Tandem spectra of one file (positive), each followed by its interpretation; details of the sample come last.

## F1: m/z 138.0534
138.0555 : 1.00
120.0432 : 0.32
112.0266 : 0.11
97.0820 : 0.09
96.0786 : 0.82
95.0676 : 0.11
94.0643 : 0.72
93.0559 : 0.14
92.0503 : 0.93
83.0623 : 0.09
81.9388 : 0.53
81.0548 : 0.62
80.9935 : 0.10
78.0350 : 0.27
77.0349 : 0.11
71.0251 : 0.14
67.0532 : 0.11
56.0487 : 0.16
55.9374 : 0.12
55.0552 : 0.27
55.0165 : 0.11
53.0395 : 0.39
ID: The ion is C7H8NO2+. Class: Pyridines and derivatives. Retention time: 0.9 min.
Annotated peaks: 138.0555 precursor | 120.0432 C7H6NO+ (H2O lost) | 94.0643 C6H8N+ (CO2 lost) | 92.0503 C6H6N+ (CH2O2 lost) | 78.0350 C5H4N+ (C2H4O2 lost) | 67.0532 C5H7+ (C2HNO2 lost) | 56.0487 C3H6N+ (C4H2O2 lost) | 55.0552 C4H7+ (C3HNO2 lost) | 55.0165 C3H3O+ (C4H5NO lost) | 53.0395 C4H5+ (C3H3NO2 lost)

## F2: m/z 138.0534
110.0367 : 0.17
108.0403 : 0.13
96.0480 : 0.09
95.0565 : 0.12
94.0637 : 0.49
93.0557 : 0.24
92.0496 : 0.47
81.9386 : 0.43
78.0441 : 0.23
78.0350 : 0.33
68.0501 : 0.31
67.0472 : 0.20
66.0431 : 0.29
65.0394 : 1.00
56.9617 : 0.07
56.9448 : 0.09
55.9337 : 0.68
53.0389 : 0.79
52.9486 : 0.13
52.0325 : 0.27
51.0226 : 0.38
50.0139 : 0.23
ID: The ion is C7H8NO2+. Class: Pyridines and derivatives. Retention time: 0.9 min.
Annotated peaks: 94.0637 C6H8N+ (CO2 lost) | 92.0496 C6H6N+ (CH2O2 lost) | 78.0350 C5H4N+ (C2H4O2 lost) | 68.0501 C4H6N+ (C3H2O2 lost) | 65.0394 C5H5+ (C2H3NO2 lost) | 53.0389 C4H5+ (C3H3NO2 lost) | 51.0226 C4H3+ (C3H5NO2 lost)

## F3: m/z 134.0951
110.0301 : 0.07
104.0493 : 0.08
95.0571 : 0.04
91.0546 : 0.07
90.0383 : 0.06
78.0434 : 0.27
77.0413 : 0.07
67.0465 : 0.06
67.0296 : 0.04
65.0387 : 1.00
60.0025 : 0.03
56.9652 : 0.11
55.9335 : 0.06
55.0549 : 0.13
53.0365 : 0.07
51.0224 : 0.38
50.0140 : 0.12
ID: The ion is C9H12N+. Retention time: 1.2 min.
Annotated peaks: 104.0493 C7H6N+ (C2H6 lost) | 91.0546 C7H7+ (C2H5N lost) | 65.0387 C5H5+ (C4H7N lost) | 55.0549 C4H7+ (C5H5N lost) | 51.0224 C4H3+ (C5H9N lost)

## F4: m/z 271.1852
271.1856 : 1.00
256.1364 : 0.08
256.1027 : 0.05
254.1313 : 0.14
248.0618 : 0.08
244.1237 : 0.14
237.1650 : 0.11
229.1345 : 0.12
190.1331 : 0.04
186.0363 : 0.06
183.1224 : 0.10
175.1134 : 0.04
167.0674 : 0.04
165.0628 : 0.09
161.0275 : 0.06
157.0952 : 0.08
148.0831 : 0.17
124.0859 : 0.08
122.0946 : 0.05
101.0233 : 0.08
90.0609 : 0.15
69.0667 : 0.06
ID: Not annotated. Retention time: 1.6 min.

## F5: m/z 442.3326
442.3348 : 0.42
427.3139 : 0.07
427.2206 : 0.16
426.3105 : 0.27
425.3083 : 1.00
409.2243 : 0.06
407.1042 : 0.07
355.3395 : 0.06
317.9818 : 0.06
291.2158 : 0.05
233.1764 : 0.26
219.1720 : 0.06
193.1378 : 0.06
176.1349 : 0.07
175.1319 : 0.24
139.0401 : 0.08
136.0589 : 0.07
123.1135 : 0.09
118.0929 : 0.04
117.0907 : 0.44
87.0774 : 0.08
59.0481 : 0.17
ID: The ion is C21H48NO8+. Class: Organooxygen compounds. Retention time: 1.7 min.
Annotated peaks: 442.3348 precursor | 425.3083 C21H45O8+ (NH3 lost) | 219.1720 C15H23O+ | 175.1319 C9H19O3+ | 139.0401 C7H7O3+ | 117.0907 C6H13O2+ | 59.0481 C3H7O+

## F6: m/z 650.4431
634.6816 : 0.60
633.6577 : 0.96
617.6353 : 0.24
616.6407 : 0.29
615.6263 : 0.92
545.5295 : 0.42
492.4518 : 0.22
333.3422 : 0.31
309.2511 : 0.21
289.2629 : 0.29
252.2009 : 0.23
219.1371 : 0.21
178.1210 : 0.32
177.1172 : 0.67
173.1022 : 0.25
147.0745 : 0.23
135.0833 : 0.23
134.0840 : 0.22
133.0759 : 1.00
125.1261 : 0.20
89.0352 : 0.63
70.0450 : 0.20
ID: Not annotated. Retention time: 2.0 min.

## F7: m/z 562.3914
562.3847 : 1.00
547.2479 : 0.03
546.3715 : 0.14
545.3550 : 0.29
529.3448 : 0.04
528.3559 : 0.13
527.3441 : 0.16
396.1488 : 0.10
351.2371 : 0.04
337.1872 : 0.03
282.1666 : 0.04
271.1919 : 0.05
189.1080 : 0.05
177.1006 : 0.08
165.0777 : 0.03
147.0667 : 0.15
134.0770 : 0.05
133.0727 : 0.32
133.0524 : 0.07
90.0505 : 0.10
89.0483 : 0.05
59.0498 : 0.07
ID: No annotation. Retention time: 2.0 min.

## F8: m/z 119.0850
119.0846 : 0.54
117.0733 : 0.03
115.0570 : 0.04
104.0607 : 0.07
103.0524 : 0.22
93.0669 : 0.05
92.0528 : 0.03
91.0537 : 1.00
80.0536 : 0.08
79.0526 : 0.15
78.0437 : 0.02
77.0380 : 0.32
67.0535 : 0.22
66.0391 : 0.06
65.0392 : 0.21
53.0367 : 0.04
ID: The ion is C9H11+. Class: Benzene and substituted derivatives. Retention time: 2.2 min.
Annotated peaks: 119.0846 precursor | 103.0524 C8H7+ (CH4 lost) | 91.0537 C7H7+ (C2H4 lost) | 79.0526 C6H7+ (C3H4 lost) | 77.0380 C6H5+ (C3H6 lost) | 67.0535 C5H7+ (C4H4 lost) | 65.0392 C5H5+ (C4H6 lost)

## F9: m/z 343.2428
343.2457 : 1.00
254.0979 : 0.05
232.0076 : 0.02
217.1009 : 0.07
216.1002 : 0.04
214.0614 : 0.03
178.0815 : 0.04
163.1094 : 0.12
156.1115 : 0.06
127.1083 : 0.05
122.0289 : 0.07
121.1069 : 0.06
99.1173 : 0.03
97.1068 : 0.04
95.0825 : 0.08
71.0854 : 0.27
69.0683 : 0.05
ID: C17H36NaO5+; most likely C17H36O5 as [M+Na]+. No structure assigned. Class: Organooxygen compounds. This ion alone may not settle the call. Retention time: 2.3 min.
Annotated peaks: 343.2457 precursor | 99.1173 C7H15+ | 71.0854 C5H11+ | 69.0683 C5H9+

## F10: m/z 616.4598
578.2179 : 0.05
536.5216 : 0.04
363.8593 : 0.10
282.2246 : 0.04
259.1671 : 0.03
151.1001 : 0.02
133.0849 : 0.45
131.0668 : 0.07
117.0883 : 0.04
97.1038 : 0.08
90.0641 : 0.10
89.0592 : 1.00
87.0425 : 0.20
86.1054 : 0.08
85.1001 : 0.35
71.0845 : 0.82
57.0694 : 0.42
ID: C30H66NO11+; most likely C30H62O11 as [M+NH4]+. No structure assigned. Class: Organooxygen compounds. Retention time: 2.3 min.
Annotated peaks: 133.0849 C6H13O3+ | 89.0592 C4H9O2+ | 87.0425 C4H7O2+ | 85.1001 C6H13+ | 71.0845 C5H11+ | 57.0694 C4H9+
Candidates for C30H62O11 [M+NH4]+, with the chance of each: CCCCCCCCCCOCCOCCOCCOCCOCCOCCOCCOCCOCCOCCO, p=46% | other, p=54%

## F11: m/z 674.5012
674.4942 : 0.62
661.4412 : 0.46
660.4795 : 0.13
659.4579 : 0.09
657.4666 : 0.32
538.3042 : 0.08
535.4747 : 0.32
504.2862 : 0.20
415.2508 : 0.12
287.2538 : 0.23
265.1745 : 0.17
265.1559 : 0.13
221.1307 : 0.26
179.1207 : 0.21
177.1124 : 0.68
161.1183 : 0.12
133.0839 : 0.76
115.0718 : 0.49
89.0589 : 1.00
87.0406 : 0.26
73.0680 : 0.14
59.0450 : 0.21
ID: No annotation. Retention time: 2.5 min.

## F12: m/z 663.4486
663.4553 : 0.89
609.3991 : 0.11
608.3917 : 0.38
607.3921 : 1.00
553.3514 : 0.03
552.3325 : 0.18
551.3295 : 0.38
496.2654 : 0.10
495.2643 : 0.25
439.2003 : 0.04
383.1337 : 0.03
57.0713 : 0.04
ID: Level 3: C42H63O4P | [M+H]+ | Tris(2,4-di-tert-butylphenyl)phosphate or isomer | CC(C)(C)c1ccc(OP(=O)(Oc2ccc(C(C)(C)C)cc2C(C)(C)C)Oc2ccc(C(C)(C)C)cc2C(C)(C)C)c(C(C)(C)C)c1. (Organic acids and derivatives / Organic phosphoric acids and derivatives). Retention time: 3.7 min.
Annotated peaks: 663.4553 precursor | 609.3991 C38H58O4P+ (C4H6 lost) | 607.3921 C38H56O4P+ (C4H8 lost) | 551.3295 C34H48O4P+ | 495.2643 C30H40O4P+ | 439.2003 C26H32O4P+

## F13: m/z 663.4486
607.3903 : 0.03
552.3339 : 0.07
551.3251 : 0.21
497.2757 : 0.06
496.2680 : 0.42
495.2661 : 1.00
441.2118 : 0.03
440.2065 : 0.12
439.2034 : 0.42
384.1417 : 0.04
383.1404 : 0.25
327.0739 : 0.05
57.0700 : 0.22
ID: Formula C42H63O4P, ion [M+H]+. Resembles Tris(2,4-di-tert-butylphenyl)phosphate (CC(C)(C)c1ccc(OP(=O)(Oc2ccc(C(C)(C)C)cc2C(C)(C)C)Oc2ccc(C(C)(C)C)cc2C(C)(C)C)c(C(C)(C)C)c1) but not peak for peak; possibly an isomer. (Organic acids and derivatives / Organic phosphoric acids and derivatives). Retention time: 3.8 min.
Annotated peaks: 607.3903 C38H56O4P+ (C4H8 lost) | 551.3251 C34H48O4P+ | 497.2757 C30H42O4P+ | 495.2661 C30H40O4P+ | 439.2034 C26H32O4P+ | 383.1404 C22H24O4P+ | 327.0739 C18H16O4P+

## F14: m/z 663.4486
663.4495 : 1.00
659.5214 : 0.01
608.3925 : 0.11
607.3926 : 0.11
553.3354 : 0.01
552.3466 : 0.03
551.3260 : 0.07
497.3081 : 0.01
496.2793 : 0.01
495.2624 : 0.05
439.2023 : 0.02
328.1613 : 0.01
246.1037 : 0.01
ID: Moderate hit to Tris(2,4-di-tert-butylphenyl)phosphate, CC(C)(C)c1ccc(OP(=O)(Oc2ccc(C(C)(C)C)cc2C(C)(C)C)Oc2ccc(C(C)(C)C)cc2C(C)(C)C)c(C(C)(C)C)c1; C42H63O4P as [M+H]+. The formula is firmer than the structure. (Organic phosphoric acids and derivatives). Retention time: 3.9 min.
Annotated peaks: 663.4495 precursor | 607.3926 C38H56O4P+ (C4H8 lost) | 551.3260 C34H48O4P+ | 439.2023 C26H32O4P+

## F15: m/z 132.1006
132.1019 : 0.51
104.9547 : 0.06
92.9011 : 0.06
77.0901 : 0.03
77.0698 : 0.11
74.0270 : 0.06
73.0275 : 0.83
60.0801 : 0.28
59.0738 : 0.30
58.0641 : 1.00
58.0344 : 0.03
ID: The ion is C6H14NO2+. Class: Organonitrogen compounds. Retention time: 4.0 min.
Annotated peaks: 132.1019 precursor | 73.0275 C3H5O2+ (C3H9N lost) | 60.0801 C3H10N+ (C3H4O2 lost) | 58.0641 C3H8N+ (C3H6O2 lost)
Candidates for C6H13NO2 [M+H]+, with the chance of each: Beta-alanine betaine, C[N+](C)(C)CCC(=O)[O-], p=52% | other, p=48%

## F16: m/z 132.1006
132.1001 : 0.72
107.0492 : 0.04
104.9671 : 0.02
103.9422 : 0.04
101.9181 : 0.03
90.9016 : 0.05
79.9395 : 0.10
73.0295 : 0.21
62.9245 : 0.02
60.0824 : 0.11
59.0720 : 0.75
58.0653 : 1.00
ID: The ion is C6H14NO2+. Class: Organonitrogen compounds. Retention time: 4.2 min.
Annotated peaks: 132.1001 precursor | 73.0295 C3H5O2+ (C3H9N lost) | 58.0653 C3H8N+ (C3H6O2 lost)
Candidates for C6H13NO2 [M+H]+, with the chance of each: Beta-alanine betaine, C[N+](C)(C)CCC(=O)[O-], p=52% | other, p=48%

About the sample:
Species: Antarctic bacteria
Mass spectrometer: Agilent QTOF
This injection: treatment: sodium nitroprusside (SNP)
Dataset: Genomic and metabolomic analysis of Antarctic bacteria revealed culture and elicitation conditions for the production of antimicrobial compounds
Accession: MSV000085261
